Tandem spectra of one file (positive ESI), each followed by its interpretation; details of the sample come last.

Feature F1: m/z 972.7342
Faint [≤ 5 %]: 912.666 / 810.697 / 792.680 / 582.377 / 833.677 / 954.635 / 912.629. Moderate [5–20 %]: 648.626 / 612.614 / 264.267 [C18H34N+]. Intense [> 20 %]: 972.732 [C54H102NO13+ precursor] / 954.723 [C54H100NO12+] / 630.621 [C42H80NO2+].
Call: Tentative: Hex2Cer 18:1;O2/24:1 (C54H101NO13, [M+H]+). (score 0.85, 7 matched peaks). Retention time: 7.8 min.

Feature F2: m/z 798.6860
Faint [≤ 5 %]: 250.252 / 391.284 / 602.620. Moderate [5–20 %]: 264.268 [C18H34N+] / 600.606 [C41H78NO+] / 636.626 [C41H82NO3+]. Intense [> 20 %]: 780.671 [C47H90NO7+] / 798.681 [C47H92NO8+ precursor] / 618.615 [C41H80NO2+].
Call: C47H92NO8+; most likely C47H91NO8 as [M+H]+. No structure assigned. Class: Sphingolipids. (p = 1.00). Retention time: 8.2 min.

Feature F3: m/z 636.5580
Faint [≤ 5 %]: 263.238. Intense [> 20 %]: 601.521 [C39H69O4+] / 636.557 [C39H74NO5+ precursor] / 339.290 [C21H39O3+] / 337.274 [C21H37O3+] / 619.530 [C39H71O5+].
Call: DG 18:1_18:2, C39H70O5, [M+NH4]+; diacylglycerol by its class-specific fragments. Chain lengths come from the fragments; sn-positions and double-bond positions are open. Retention time: 7.7 min.

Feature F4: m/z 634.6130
Faint [≤ 5 %]: 280.265 [C18H34NO+] / 250.254 / 369.349 / 586.595. Moderate [5–20 %]: 598.589 [C41H76NO+]. Intense [> 20 %]: 616.604 [C41H78NO2+] / 634.613 [C41H80NO3+ precursor] / 262.252 [C18H32N+].
Call: C41H80NO3+; most likely C41H79NO3 as [M+H]+. No structure assigned. (p = 0.99). Retention time: 8.4 min.

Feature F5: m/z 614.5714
Moderate [5–20 %]: 327.289 [C20H39O3+] / 597.545 [C37H73O5+]. Intense [> 20 %]: 579.536 [C37H71O4+] / 341.306 [C21H41O3+] / 313.274 [C19H37O3+] / 614.573 [C37H76NO5+ precursor].
Call: Lipid: DG 16:0_18:0 (C37H72O5, [M+NH4]+). Branching and the place of the chain on the backbone are not determined. Retention time: 8.4 min.

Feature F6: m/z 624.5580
Faint [≤ 5 %]: 607.524. Moderate [5–20 %]: 339.290 [C21H39O3+] / 325.273 [C20H37O3+] / 327.287 [C20H39O3+] / 337.273 [C21H37O3+]. Intense [> 20 %]: 589.517 [C38H69O4+] / 624.557 [C38H74NO5+ precursor].
Call: C38H74NO5+; most likely C38H70O5 as [M+NH4]+. No structure assigned. (p = 0.99). Retention time: 7.9 min.

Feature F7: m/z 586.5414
Faint [≤ 5 %]: 341.305 / 239.237. Moderate [5–20 %]: 569.517 [C35H69O5+]. Intense [> 20 %]: 313.274 [C19H37O3+] / 551.505 [C35H67O4+] / 586.542 [C35H72NO5+ precursor].
Call: DG 16:0_16:0, C35H68O5, [M+NH4]+; diacylglycerol by its class-specific fragments. Branching and the place of the chain on the backbone are not determined. Retention time: 7.9 min.

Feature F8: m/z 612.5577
Moderate [5–20 %]: 595.532 [C37H71O5+]. Intense [> 20 %]: 577.519 [C37H69O4+] / 313.274 [C19H37O3+] / 339.290 [C21H39O3+] / 612.557 [C37H74NO5+ precursor].
Call: Lipid: DG 16:0_18:1 (C37H70O5, [M+NH4]+). Double-bond positions are not determined. Retention time: 8.0 min.

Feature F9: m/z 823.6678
Faint [≤ 5 %]: 821.040. Moderate [5–20 %]: 640.601. Intense [> 20 %]: 823.667 [C46H93N2NaO6P+ precursor] / 764.593 [C43H84NNaO6P+].
Call: C46H93N2NaO6P+; most likely C46H93N2O6P as [M+Na]+. No structure assigned. (p = 0.99). Retention time: 8.0 min.

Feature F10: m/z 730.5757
Faint [≤ 5 %]: 462.302 / 307.296 / 712.578 / 294.315 / 466.326 / 712.540. Moderate [5–20 %]: 392.289 [C24H40O4+•] / 589.557 [C39H73O3+]. Intense [> 20 %]: 730.576 [C41H81NO7P+ precursor] / 339.290 [C21H39O3+].
Call: The ion is C41H81NO7P+. (p = 1.00). Retention time: 7.7 min.

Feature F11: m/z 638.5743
Faint [≤ 5 %]: 265.253. Moderate [5–20 %]: 621.546 [C39H73O5+]. Intense [> 20 %]: 339.290 [C21H39O3+] / 603.536 [C39H71O4+] / 638.573 [C39H76NO5+ precursor].
Call: DG 18:1_18:1, C39H72O5, [M+NH4]+; diacylglycerol by its class-specific fragments. Retention time: 8.1 min.

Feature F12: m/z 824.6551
Faint [≤ 5 %]: 765.595 / 776.592 [C46H83NO6P+] / 814.695 / 641.602 / 652.596 / 777.598. Moderate [5–20 %]: 813.683 / 184.073 [C5H15NO4P+]. Intense [> 20 %]: 824.659 [C48H91NO7P+ precursor].
Call: Level 3: PC O-40:4 | C48H90NO7P | [M+H]+. Only the total of carbons and double bonds is known. Retention time: 7.8 min.

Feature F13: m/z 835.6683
Faint [≤ 5 %]: 832.996. Moderate [5–20 %]: 776.593 [C44H84NNaO6P+] / 652.601. Intense [> 20 %]: 835.666 [C47H93N2NaO6P+ precursor].
Call: Lipid SM 42:2;O2 (C47H93N2O6P, [M+Na]+); chains and positions are not fixed. (p = 0.99). Retention time: 7.7 min.

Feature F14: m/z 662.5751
Faint [≤ 5 %]: 289.252 [C20H33O+] / 365.306 / 313.275 / 271.241 / 389.305. Moderate [5–20 %]: 363.289 [C23H39O3+] / 337.273 [C21H37O3+]. Intense [> 20 %]: 627.534 [C41H71O4+] / 662.571 [C41H76NO5+ precursor] / 645.548 [C41H73O5+] / 339.290 [C21H39O3+].
Call: [M+NH4]+ of DG 18:1_20:3, C41H72O5 (rule-based lipid annotation). Retention time: 8.0 min.

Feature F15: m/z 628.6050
Faint [≤ 5 %]: 593.529 / 280.264 [C18H34NO+] / 593.569 [C42H73O+] / 598.564 / 250.257 / 341.308 [C24H39N+•] / 327.303 [C24H39+] / 341.275 / 282.287 / 350.336 / 411.340 / 339.302 / 598.601 / 93.069 / 350.328. Moderate [5–20 %]: 262.253 [C18H32N+] / 610.590 [C42H76NO+] / 264.268 [C18H34N+]. Intense [> 20 %]: 628.606 [C42H78NO2+ precursor].
Call: The ion is C42H78NO2+. (p = 0.92). Retention time: 8.2 min.

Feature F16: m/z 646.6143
Faint [≤ 5 %]: 280.265 [C18H34NO+] / 598.593 / 250.256 / 282.281. Moderate [5–20 %]: 264.268 [C18H34N+] / 610.594 [C42H76NO+]. Intense [> 20 %]: 628.604 [C42H78NO2+] / 646.615 [C42H80NO3+ precursor] / 262.253 [C18H32N+].
Call: C42H80NO3+; most likely C42H79NO3 as [M+H]+. No structure assigned. (p = 0.99). Retention time: 8.2 min.

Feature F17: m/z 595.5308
Faint [≤ 5 %]: 264.265. Moderate [5–20 %]: 595.529 [C37H71O5+ precursor] / 313.278 / 236.236 / 317.115 / 237.243 / 339.288 [C21H39O3+] / 559.562. Intense [> 20 %]: 577.516 [C37H69O4+] / 577.572.
Call: C37H71O5+; most likely C37H70O5 as [M+H]+. No structure assigned. (p = 1.00). Retention time: 8.1 min.

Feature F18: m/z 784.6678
Faint [≤ 5 %]: 184.073 / 588.607 / 236.235. Moderate [5–20 %]: 586.593 [C40H76NO+] / 622.611 [C40H80NO3+]. Intense [> 20 %]: 766.656 [C46H88NO7+] / 784.666 [C46H90NO8+ precursor] / 604.603 [C40H78NO2+] / 264.268 [C18H34N+].
Call: C46H90NO8+; most likely C46H89NO8 as [M+H]+. No structure assigned. (p = 1.00). Retention time: 8.0 min.

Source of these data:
Sample: run type: pooled QC
Project: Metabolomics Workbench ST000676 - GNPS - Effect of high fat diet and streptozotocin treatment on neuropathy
